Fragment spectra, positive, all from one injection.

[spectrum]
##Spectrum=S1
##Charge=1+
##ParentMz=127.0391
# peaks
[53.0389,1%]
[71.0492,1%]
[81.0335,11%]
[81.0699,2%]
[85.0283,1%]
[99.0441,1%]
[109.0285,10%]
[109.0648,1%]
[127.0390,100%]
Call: Ion formula C6H7O3+; adduct and structure open. RT 47 s.
Fragment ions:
53.0389 = C4H5+ loss of C2H2O3
71.0492 = C4H7O+ loss of C2O2
81.0335 = C5H5O+ loss of CH2O2
85.0283 = C4H5O2+ loss of C2H2O
99.0441 = C5H7O2+ loss of CO
109.0285 = C6H5O2+ loss of H2O
127.0390 = C6H7O3+ (precursor)

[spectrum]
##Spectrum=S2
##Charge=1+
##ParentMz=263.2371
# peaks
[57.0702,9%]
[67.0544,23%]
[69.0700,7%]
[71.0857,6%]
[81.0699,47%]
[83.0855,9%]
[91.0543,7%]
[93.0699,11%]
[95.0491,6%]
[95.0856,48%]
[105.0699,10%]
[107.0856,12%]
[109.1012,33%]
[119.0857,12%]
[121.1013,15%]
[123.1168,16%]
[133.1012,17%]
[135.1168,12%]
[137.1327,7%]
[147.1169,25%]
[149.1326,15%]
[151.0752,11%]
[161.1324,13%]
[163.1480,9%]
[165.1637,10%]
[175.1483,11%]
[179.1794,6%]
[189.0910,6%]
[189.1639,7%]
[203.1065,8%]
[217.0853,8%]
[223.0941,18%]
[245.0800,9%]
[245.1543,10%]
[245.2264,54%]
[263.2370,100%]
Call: Ion formula C18H31O+; adduct and structure open. Class: Fatty Acyls. RT 54 s.
Fragment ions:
57.0702 = C4H9+
67.0544 = C5H7+
69.0700 = C5H9+
71.0857 = C5H11+
81.0699 = C6H9+
83.0855 = C6H11+
91.0543 = C7H7+
93.0699 = C7H9+
95.0491 = C6H7O+
95.0856 = C7H11+
105.0699 = C8H9+
107.0856 = C8H11+
109.1012 = C8H13+
119.0857 = C9H11+
121.1013 = C9H13+
123.1168 = C9H15+
133.1012 = C10H13+
135.1168 = C10H15+
137.1327 = C10H17+
147.1169 = C11H15+
149.1326 = C11H17+
161.1324 = C12H17+
163.1480 = C12H19+
165.1637 = C12H21+ loss of C6H10O
175.1483 = C13H19+ loss of C5H12O
179.1794 = C13H23+ loss of C5H8O
189.1639 = C14H21+ loss of C4H10O
245.2264 = C18H29+ loss of H2O
263.2370 = C18H31O+ (precursor)

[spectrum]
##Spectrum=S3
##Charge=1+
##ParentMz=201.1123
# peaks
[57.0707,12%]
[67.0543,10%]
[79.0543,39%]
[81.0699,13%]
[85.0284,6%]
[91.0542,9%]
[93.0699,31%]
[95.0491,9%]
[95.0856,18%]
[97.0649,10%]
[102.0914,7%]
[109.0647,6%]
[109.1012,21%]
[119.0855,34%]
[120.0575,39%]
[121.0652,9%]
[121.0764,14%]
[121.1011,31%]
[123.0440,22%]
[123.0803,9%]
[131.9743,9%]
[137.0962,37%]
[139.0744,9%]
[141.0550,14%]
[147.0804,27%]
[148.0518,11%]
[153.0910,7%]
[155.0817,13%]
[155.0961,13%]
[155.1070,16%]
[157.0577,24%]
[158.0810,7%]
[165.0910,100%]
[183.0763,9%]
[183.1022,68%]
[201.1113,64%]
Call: Ion formula C10H17O4+; adduct and structure open. RT 57 s.
Fragment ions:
57.0707 = C4H9+
67.0543 = C5H7+
79.0543 = C6H7+
81.0699 = C6H9+
85.0284 = C4H5O2+
91.0542 = C7H7+
93.0699 = C7H9+
95.0491 = C6H7O+
95.0856 = C7H11+
97.0649 = C6H9O+
109.0647 = C7H9O+ loss of C3H8O3
109.1012 = C8H13+ loss of C2H4O4
119.0855 = C9H11+ loss of CH6O4
120.0575 = C8H8O+•
121.0652 = C8H9O+ loss of C2H8O3
121.1011 = C9H13+ loss of CH4O4
123.0440 = C7H7O2+ loss of C3H10O2
123.0803 = C8H11O+ loss of C2H6O3
137.0962 = C9H13O+ loss of CH2O2 + H2O
141.0550 = C7H9O3+ loss of C3H8O
147.0804 = C10H11O+ loss of 3 H2O
153.0910 = C9H13O2+ loss of CH4O2
155.1070 = C9H15O2+ loss of CH2O2
165.0910 = C10H13O2+ loss of 2 H2O
183.1022 = C10H15O3+ loss of H2O
201.1113 = C10H17O4+ (precursor)

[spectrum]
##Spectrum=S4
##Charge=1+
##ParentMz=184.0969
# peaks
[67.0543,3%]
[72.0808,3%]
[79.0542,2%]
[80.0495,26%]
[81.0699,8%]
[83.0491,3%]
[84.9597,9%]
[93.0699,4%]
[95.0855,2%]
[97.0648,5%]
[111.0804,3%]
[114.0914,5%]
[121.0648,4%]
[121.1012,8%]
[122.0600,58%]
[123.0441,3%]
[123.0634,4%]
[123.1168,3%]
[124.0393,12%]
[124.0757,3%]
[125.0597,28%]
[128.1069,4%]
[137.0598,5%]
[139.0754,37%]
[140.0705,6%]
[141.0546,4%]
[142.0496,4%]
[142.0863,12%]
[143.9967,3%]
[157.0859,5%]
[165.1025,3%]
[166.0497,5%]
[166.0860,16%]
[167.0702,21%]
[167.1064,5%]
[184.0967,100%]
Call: Ion formula C9H14NO3+; adduct and structure open. RT 60 s.
Fragment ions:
67.0543 = C5H7+
72.0808 = C4H10N+
79.0542 = C6H7+
80.0495 = C5H6N+
81.0699 = C6H9+
83.0491 = C5H7O+
93.0699 = C7H9+ loss of C2H5NO3
95.0855 = C7H11+ loss of C2H3NO3
97.0648 = C6H9O+ loss of C3H5NO2
111.0804 = C7H11O+ loss of C2H3NO2
114.0914 = C6H12NO+ loss of C3H2O2
121.0648 = C8H9O+ loss of CH5NO2
122.0600 = C7H8NO+ loss of C2H6O2
123.0441 = C7H7O2+ loss of C2H7NO
124.0393 = C6H6NO2+ loss of C3H8O
124.0757 = C7H10NO+ loss of C2H4O2
125.0597 = C7H9O2+ loss of C2H5NO
128.1069 = C7H14NO+ loss of C2O2
137.0598 = C8H9O2+ loss of CH5NO
139.0754 = C8H11O2+ loss of CH3NO
140.0705 = C7H10NO2+ loss of C2H4O
141.0546 = C7H9O3+ loss of C2H5N
142.0496 = C6H8NO3+ loss of C3H6
142.0863 = C7H12NO2+ loss of C2H2O
157.0859 = C8H13O3+ loss of HCN
166.0860 = C9H12NO2+ loss of H2O
167.0702 = C9H11O3+ loss of NH3
184.0967 = C9H14NO3+ (precursor)

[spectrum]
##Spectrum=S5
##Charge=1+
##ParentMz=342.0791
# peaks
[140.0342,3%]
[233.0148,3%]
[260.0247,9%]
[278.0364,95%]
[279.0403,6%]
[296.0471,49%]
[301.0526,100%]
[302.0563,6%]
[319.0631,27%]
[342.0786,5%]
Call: Unknown. RT 48 s.

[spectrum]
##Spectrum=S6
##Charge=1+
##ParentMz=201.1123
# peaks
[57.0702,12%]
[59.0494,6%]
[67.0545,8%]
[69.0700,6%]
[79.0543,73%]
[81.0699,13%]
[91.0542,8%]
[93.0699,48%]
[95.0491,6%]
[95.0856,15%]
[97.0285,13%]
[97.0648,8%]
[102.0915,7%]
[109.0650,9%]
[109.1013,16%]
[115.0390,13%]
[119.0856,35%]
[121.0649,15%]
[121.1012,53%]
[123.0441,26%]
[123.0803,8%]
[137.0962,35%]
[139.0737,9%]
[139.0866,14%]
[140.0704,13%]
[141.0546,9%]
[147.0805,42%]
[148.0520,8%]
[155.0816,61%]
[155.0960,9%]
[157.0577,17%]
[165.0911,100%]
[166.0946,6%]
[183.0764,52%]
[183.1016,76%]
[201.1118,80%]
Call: Ion formula probably C10H17O4+. RT 46 s.
Fragment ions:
57.0702 = C4H9+
59.0494 = C3H7O+
67.0545 = C5H7+
69.0700 = C5H9+
79.0543 = C6H7+
81.0699 = C6H9+
91.0542 = C7H7+
93.0699 = C7H9+
95.0491 = C6H7O+
95.0856 = C7H11+
97.0285 = C5H5O2+
97.0648 = C6H9O+
109.0650 = C7H9O+ loss of C3H8O3
109.1013 = C8H13+ loss of C2H4O4
115.0390 = C5H7O3+ loss of C5H10O
119.0856 = C9H11+ loss of CH6O4
121.0649 = C8H9O+ loss of C2H8O3
121.1012 = C9H13+ loss of CH4O4
123.0441 = C7H7O2+ loss of C3H10O2
123.0803 = C8H11O+ loss of C2H6O3
137.0962 = C9H13O+ loss of CH2O2 + H2O
141.0546 = C7H9O3+ loss of C3H8O
147.0805 = C10H11O+ loss of 3 H2O
165.0911 = C10H13O2+ loss of 2 H2O
183.1016 = C10H15O3+ loss of H2O
201.1118 = C10H17O4+ (precursor)

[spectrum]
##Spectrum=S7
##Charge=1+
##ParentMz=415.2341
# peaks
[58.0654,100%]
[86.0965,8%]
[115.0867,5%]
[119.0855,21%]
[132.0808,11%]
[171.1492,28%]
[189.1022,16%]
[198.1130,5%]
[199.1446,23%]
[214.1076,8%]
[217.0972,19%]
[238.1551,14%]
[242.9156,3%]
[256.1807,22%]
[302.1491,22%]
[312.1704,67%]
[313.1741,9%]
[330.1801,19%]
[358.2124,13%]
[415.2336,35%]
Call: Formula C22H30N4O4, ion [M+H]+. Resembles Tentoxin (CC(C)CC1NC(=O)C(C)N(C)C(=O)CNC(=O)C(=Cc2ccccc2)N(C)C1=O) but not peak for peak; possibly an isomer. Compound class: Organic acids and derivatives > Carboxylic acids and derivatives. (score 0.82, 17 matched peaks). RT 60 s.
Fragment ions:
58.0654 = C3H8N+
86.0965 = C5H12N+
115.0867 = C5H11N2O+
132.0808 = C9H10N+
171.1492 = C9H19N2O+
189.1022 = C11H13N2O+
199.1446 = C10H19N2O2+
217.0972 = C12H13N2O2+
238.1551 = C12H20N3O2+
256.1807 = C16H22N3+
302.1491 = C16H20N3O3+
312.1704 = C18H22N3O2+
358.2124 = C20H28N3O3+ loss of C2H3NO
415.2336 = C22H31N4O4+ (precursor)

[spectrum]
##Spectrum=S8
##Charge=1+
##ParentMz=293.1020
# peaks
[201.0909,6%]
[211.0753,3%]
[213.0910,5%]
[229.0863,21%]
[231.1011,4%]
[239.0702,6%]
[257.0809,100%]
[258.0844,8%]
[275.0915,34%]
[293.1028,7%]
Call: Neutral formula C15H16O6 ([M+H]+); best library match Altenuene, SMILES c12c(O)cc(OC)cc1C1=CC(O)C(O)CC1(C)OC2=O. Class: Benzopyrans. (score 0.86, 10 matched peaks). RT 52 s.
Fragment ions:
213.0910 = C14H13O2+ loss of CH4O4
229.0863 = C14H13O3+ loss of CH2O2 + H2O
231.1011 = C14H15O3+ loss of CH2O3
239.0702 = C15H11O3+ loss of 3 H2O
257.0809 = C15H13O4+ loss of 2 H2O
275.0915 = C15H15O5+ loss of H2O
293.1028 = C15H17O6+ (precursor)

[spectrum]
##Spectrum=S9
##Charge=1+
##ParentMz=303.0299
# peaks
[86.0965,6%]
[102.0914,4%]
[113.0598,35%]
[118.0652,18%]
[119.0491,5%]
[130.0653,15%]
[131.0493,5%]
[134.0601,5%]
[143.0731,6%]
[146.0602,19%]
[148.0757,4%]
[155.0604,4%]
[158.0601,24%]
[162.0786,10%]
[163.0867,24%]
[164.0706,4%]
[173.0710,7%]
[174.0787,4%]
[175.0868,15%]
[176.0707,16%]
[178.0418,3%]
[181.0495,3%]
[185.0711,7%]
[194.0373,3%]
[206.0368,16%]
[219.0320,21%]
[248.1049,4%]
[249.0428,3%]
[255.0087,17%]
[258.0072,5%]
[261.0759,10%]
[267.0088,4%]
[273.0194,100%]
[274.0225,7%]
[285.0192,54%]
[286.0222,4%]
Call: C12H13Cl2N2O3+; most likely C12H12Cl2N2O3 as [M+H]+. No structure assigned. RT 58 s.
Fragment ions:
113.0598 = C6H9O2+
118.0652 = C8H8N+
119.0491 = C8H7O+
130.0653 = C9H8N+
131.0493 = C9H7O+
134.0601 = C8H8NO+
146.0602 = C9H8NO+
155.0604 = C10H7N2+
158.0601 = C10H8NO+
162.0786 = C9H10N2O+•
163.0867 = C9H11N2O+
164.0706 = C9H10NO2+
173.0710 = C10H9N2O+
175.0868 = C10H11N2O+
176.0707 = C10H10NO2+
185.0711 = C11H9N2O+
206.0368 = C11H9ClNO+ loss of CH4ClNO2
219.0320 = C11H8ClN2O+ loss of CH5ClO2
255.0087 = C11H9Cl2N2O+ loss of CH4O2
273.0194 = C11H11Cl2N2O2+ loss of CH2O
285.0192 = C12H11Cl2N2O2+ loss of H2O

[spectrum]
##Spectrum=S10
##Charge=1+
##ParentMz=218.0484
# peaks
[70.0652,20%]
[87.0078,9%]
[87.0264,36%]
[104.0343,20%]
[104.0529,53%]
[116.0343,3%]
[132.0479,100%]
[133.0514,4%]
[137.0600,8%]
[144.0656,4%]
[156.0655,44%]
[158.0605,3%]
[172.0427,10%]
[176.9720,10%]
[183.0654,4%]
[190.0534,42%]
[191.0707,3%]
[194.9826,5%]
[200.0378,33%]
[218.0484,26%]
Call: Ion formula probably C8H12NO4S+. RT 51 s.
Fragment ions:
70.0652 = C4H8N+
87.0078 = C3H3O3+
87.0264 = C4H7S+
104.0343 = C3H6NO3+
104.0529 = C4H10NS+
132.0479 = C5H10NOS+ loss of C3H2O3
137.0600 = C8H9O2+ loss of H3NO2S
156.0655 = C7H10NO3+ loss of CH2OS
172.0427 = C7H10NO2S+ loss of CH2O2
190.0534 = C7H12NO3S+ loss of CO
200.0378 = C8H10NO3S+ loss of H2O
218.0484 = C8H12NO4S+ (precursor)

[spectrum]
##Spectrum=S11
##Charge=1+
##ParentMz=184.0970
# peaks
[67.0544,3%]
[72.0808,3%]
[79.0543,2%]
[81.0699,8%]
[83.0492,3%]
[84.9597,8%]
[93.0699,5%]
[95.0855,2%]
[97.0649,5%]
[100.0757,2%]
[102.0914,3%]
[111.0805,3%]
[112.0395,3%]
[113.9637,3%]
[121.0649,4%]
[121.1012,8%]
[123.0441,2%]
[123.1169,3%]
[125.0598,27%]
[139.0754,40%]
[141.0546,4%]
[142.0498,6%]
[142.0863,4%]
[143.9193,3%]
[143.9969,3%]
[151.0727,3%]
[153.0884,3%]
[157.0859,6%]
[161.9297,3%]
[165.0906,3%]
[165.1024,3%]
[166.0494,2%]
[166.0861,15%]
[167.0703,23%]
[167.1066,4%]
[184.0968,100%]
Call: C9H14NO3+; most likely C9H13NO3 as [M+H]+. No structure assigned. RT 50 s.
Fragment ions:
67.0544 = C5H7+
72.0808 = C4H10N+
79.0543 = C6H7+
81.0699 = C6H9+
83.0492 = C5H7O+
93.0699 = C7H9+ loss of C2H5NO3
95.0855 = C7H11+ loss of C2H3NO3
97.0649 = C6H9O+ loss of C3H5NO2
100.0757 = C5H10NO+ loss of C4H4O2
102.0914 = C5H12NO+ loss of C4H2O2
111.0805 = C7H11O+ loss of C2H3NO2
112.0395 = C5H6NO2+ loss of C4H8O
121.0649 = C8H9O+ loss of CH5NO2
123.0441 = C7H7O2+ loss of C2H7NO
125.0598 = C7H9O2+ loss of C2H5NO
139.0754 = C8H11O2+ loss of CH3NO
141.0546 = C7H9O3+ loss of C2H5N
142.0498 = C6H8NO3+ loss of C3H6
142.0863 = C7H12NO2+ loss of C2H2O
157.0859 = C8H13O3+ loss of HCN
166.0861 = C9H12NO2+ loss of H2O
167.0703 = C9H11O3+ loss of NH3
184.0968 = C9H14NO3+ (precursor)
Ranked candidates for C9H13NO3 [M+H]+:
0.20 3-Aipta, CC(=O)C1=C(O)C(C(C)C)NC1=O
0.80 something else

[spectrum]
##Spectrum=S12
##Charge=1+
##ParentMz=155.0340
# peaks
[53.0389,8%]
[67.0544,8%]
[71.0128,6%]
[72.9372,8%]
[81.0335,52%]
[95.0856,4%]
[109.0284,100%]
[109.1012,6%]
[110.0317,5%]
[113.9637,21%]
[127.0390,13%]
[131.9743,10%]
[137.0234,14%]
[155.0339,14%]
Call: C7H7O4+; most likely C7H6O4 as [M+H]+. No structure assigned. RT 48 s.
Fragment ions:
53.0389 = C4H5+
67.0544 = C5H7+ loss of C2O4
71.0128 = C3H3O2+ loss of C4H4O2
81.0335 = C5H5O+ loss of C2H2O3
109.0284 = C6H5O2+ loss of CH2O2
127.0390 = C6H7O3+ loss of CO
137.0234 = C7H5O3+ loss of H2O
155.0339 = C7H7O4+ (precursor)

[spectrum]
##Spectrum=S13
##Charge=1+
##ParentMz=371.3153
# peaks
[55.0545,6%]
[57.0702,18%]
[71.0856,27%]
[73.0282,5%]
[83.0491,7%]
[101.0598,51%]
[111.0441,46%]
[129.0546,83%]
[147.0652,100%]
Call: Putatively Di(2-ethylhexyl) adipate (C22H42O4, [M+H]+): C(C)CCC(CC)COC(=O)CCCCC(=O)OCC(CC)CCCC. Class: Lipids and lipid-like molecules / Fatty Acyls. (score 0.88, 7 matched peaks). RT 53 s.
Fragment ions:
55.0545 = C4H7+
57.0702 = C4H9+
71.0856 = C5H11+
101.0598 = C5H9O2+
111.0441 = C6H7O2+
129.0546 = C6H9O3+
147.0652 = C6H11O4+

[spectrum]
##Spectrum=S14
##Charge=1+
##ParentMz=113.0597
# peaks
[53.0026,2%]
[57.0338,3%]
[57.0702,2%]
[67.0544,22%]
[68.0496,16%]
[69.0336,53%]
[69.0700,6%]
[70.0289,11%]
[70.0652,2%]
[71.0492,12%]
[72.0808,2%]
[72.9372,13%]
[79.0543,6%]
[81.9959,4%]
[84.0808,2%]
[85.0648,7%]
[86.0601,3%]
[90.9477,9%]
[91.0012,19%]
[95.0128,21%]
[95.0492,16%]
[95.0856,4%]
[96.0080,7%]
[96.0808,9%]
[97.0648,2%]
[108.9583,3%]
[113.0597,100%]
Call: Ion formula C6H9O2+; adduct and structure open. RT 44 s.
Fragment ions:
57.0338 = C3H5O+ loss of C3H4O
67.0544 = C5H7+ loss of CH2O2
69.0336 = C4H5O+ loss of C2H4O
69.0700 = C5H9+ loss of CO2
71.0492 = C4H7O+ loss of C2H2O
85.0648 = C5H9O+ loss of CO
95.0492 = C6H7O+ loss of H2O
113.0597 = C6H9O2+ (precursor)
Ranked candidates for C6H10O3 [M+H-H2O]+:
0.14 (Hydroxyethyl)methacrylate, C=C(C)C(=O)OCCO
0.86 something else

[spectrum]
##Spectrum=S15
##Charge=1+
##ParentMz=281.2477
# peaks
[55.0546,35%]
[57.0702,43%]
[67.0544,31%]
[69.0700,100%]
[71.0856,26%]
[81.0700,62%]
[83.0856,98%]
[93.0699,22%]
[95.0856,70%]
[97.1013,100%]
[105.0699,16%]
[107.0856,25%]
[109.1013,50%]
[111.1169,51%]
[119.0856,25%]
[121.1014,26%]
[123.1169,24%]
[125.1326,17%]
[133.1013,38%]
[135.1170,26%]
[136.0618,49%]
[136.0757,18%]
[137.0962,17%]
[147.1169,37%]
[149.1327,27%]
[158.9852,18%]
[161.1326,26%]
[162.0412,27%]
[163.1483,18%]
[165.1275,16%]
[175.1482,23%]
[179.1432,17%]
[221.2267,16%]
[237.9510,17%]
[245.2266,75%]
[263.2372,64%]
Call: Ion formula C18H33O2+; adduct and structure open. Class: Fatty Acyls. RT 45 s.
Fragment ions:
55.0546 = C4H7+
57.0702 = C4H9+
67.0544 = C5H7+
69.0700 = C5H9+
71.0856 = C5H11+
81.0700 = C6H9+
83.0856 = C6H11+
93.0699 = C7H9+
95.0856 = C7H11+
97.1013 = C7H13+
105.0699 = C8H9+
107.0856 = C8H11+
109.1013 = C8H13+
111.1169 = C8H15+
119.0856 = C9H11+
121.1014 = C9H13+
123.1169 = C9H15+
125.1326 = C9H17+
133.1013 = C10H13+
135.1170 = C10H15+
137.0962 = C9H13O+
147.1169 = C11H15+
149.1327 = C11H17+
163.1483 = C12H19+
165.1275 = C11H17O+
179.1432 = C12H19O+
221.2267 = C16H29+ loss of C2H4O2
245.2266 = C18H29+ loss of 2 H2O
263.2372 = C18H31O+ loss of H2O

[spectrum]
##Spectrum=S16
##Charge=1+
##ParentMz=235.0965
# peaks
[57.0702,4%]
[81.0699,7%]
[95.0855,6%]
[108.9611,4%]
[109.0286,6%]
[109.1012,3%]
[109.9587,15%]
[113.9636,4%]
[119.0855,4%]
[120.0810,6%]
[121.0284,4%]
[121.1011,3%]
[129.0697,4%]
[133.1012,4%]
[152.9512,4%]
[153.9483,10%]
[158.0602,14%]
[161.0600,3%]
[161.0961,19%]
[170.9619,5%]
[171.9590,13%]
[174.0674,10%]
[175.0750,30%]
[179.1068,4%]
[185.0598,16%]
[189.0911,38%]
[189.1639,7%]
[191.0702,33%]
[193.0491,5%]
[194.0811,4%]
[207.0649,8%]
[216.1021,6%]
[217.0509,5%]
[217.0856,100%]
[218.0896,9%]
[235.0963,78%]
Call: C13H15O4+; most likely C13H14O4 as [M+H]+. No structure assigned. RT 48 s.
Fragment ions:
81.0699 = C6H9+
95.0855 = C7H11+
109.0286 = C6H5O2+
121.0284 = C7H5O2+
161.0961 = C11H13O+ loss of C2H2O3
175.0750 = C11H11O2+ loss of C2H4O2
185.0598 = C12H9O2+ loss of CH6O2
189.0911 = C12H13O2+ loss of CH2O2
191.0702 = C11H11O3+ loss of C2H4O
193.0491 = C10H9O4+ loss of C3H6
207.0649 = C11H11O4+ loss of C2H4
217.0856 = C13H13O3+ loss of H2O
235.0963 = C13H15O4+ (precursor)

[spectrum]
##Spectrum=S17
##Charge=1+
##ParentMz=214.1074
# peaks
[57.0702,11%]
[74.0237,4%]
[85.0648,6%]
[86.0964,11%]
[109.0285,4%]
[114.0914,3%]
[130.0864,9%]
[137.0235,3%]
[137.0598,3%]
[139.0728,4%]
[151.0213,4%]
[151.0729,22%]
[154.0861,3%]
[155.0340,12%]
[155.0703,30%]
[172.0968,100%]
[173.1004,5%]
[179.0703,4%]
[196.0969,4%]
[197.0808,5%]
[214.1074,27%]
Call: Ion formula C10H16NO4+; adduct and structure open. RT 63 s.
Fragment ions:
57.0702 = C4H9+
74.0237 = C2H4NO2+
85.0648 = C5H9O+
86.0964 = C5H12N+
130.0864 = C6H12NO2+ loss of C4H4O2
155.0340 = C7H7O4+ loss of C3H9N
155.0703 = C8H11O3+ loss of C2H5NO
172.0968 = C8H14NO3+ loss of C2H2O
197.0808 = C10H13O4+ loss of NH3
214.1074 = C10H16NO4+ (precursor)

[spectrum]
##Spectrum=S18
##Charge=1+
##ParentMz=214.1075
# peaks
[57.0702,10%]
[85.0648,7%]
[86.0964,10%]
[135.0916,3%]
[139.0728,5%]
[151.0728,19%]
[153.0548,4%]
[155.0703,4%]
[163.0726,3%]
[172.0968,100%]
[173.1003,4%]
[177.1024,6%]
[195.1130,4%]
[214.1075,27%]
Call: Ion formula C10H16NO4+; adduct and structure open. RT 50 s.
Fragment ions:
57.0702 = C4H9+
85.0648 = C5H9O+
86.0964 = C5H12N+
172.0968 = C8H14NO3+ loss of C2H2O
214.1075 = C10H16NO4+ (precursor)

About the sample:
Organism: Alternaria
MS platform: Q Exactive
Material: fungal culture extract
Time: 3 weeks
Method: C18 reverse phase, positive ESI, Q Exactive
Extract: ethyl acetate
Data set: Chemical and Genetic Fungal Diversity
Keywords: LCMS, ALTERNARIA
Accession: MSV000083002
